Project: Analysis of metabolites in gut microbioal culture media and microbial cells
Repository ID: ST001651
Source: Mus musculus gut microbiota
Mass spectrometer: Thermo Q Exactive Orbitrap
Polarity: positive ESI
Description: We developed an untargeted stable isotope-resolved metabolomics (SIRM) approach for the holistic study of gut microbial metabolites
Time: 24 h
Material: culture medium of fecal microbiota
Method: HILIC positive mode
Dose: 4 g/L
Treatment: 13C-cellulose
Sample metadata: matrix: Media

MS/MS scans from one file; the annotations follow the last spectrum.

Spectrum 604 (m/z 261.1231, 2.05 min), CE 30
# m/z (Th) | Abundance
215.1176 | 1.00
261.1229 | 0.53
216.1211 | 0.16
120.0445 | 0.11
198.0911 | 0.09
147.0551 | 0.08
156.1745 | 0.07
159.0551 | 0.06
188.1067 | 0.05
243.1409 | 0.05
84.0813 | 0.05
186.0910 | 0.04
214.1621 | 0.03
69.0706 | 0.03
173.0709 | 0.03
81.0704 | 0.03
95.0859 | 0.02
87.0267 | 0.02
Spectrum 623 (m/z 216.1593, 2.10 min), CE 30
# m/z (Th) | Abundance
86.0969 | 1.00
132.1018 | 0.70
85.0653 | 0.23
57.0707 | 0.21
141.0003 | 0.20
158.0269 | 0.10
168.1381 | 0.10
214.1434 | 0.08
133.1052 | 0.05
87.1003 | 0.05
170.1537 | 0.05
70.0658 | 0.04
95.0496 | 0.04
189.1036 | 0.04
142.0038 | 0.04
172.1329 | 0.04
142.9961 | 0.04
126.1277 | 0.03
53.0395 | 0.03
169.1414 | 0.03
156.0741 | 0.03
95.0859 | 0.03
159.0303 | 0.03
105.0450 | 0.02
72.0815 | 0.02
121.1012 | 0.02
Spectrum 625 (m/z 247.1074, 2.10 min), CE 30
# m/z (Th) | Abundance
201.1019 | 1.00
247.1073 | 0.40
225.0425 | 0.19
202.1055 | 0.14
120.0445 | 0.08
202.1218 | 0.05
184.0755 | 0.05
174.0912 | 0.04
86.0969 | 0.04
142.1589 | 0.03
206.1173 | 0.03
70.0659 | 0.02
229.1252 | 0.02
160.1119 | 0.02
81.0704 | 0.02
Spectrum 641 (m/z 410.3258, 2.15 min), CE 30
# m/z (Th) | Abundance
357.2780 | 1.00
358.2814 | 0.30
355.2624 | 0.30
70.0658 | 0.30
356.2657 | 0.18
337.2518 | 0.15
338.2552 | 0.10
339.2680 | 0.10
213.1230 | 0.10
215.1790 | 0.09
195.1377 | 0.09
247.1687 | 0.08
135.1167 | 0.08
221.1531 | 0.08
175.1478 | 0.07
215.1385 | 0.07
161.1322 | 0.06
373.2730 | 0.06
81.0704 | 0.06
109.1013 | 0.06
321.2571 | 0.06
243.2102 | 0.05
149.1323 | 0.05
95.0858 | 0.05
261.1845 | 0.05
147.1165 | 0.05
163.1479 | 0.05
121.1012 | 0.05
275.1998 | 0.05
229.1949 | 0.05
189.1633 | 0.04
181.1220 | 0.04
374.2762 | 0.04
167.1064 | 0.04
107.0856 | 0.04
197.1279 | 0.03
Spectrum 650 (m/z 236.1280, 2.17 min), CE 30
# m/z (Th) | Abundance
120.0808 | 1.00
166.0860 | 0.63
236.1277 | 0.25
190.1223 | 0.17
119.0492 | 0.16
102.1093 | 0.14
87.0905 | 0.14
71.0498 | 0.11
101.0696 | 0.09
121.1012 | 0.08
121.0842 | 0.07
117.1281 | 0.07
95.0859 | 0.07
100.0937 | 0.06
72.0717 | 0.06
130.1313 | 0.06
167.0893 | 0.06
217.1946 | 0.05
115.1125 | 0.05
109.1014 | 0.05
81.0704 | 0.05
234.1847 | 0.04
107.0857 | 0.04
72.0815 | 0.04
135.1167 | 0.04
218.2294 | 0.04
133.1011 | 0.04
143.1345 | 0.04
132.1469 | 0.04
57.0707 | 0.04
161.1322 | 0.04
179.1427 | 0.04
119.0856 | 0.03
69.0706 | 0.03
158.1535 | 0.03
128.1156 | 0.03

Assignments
604 (261.1231): C14H17N2O3+; most likely C14H16N2O3 as [M+H]+. No structure assigned.
Possible structures for C14H16N2O3 [M+H]+ (probability): 4-methyl-2-[(3-oxoisoindol-1-ylidene)amino]pentanoic acid, CC(C)CC(N=C1NC(=O)c2ccccc21)C(=O)O 0.11 | not listed 0.89
623 (216.1593): C11H22NO3+; most likely C11H21NO3 as [M+H]+. No structure assigned.
625 (247.1074): C13H15N2O3+; most likely C13H14N2O3 as [M+H]+. No structure assigned.
641 (410.3258): Ion formula C24H44NO4+; adduct and structure open.
650 (236.1280): C13H18NO3+; most likely C13H17NO3 as [M+H]+. No structure assigned. Likely class: Carboxylic acids and derivatives.
Possible structures for C13H17NO3 [M+H]+ (probability): Phe-C4:0, CCCC(=O)NC(Cc1ccccc1)C(=O)O 0.15 | 2-(2-methylpropanoylamino)-3-phenylpropanoic acid, CC(C)C(=O)NC(Cc1ccccc1)C(=O)O 0.13 | not listed 0.72
